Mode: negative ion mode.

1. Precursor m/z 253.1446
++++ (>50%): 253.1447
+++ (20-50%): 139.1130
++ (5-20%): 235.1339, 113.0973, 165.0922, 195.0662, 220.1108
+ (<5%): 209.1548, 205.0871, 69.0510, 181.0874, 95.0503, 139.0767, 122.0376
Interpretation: Composition C14H21O4-; not identified further. Estimated probability 1.00. Energy setting: 27.5.

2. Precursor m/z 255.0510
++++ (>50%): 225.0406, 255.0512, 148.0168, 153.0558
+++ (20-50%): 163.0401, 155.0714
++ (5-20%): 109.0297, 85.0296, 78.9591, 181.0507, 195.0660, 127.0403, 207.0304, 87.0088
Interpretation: Likely formula C11H12O7 ([M-H]-, ion C11H11O7-). Estimated probability 0.94. Energy setting: 27.5.

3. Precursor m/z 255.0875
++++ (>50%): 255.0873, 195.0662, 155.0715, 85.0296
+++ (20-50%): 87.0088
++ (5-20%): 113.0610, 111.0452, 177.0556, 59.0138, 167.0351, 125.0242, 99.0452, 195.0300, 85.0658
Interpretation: Composition C12H15O6-; not identified further. Estimated probability 1.00. Energy setting: 27.5.

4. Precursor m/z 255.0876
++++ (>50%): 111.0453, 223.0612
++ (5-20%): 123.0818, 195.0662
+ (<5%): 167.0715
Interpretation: Assigned ions: 223.0612 C11H11O5-, 123.0818 C8H11O-, 111.0453 C6H7O2-. Likely formula C12H16O6 ([M-H]-, ion C12H15O6-). Estimated probability 0.94. Energy setting: 27.5.

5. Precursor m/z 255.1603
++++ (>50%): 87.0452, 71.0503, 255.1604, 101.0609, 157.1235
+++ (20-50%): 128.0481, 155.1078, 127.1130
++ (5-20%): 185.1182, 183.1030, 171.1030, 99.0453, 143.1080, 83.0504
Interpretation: Likely formula C14H24O4 ([M-H]-, ion C14H23O4-). Estimated probability 0.99. Energy setting: 27.5.

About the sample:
Organism listed for the study: Callistemon rigidus
Instrument: Q Exactive
Dataset: Reference metabolome of Callistemon rigidus, several tissues, redundant spectra removed
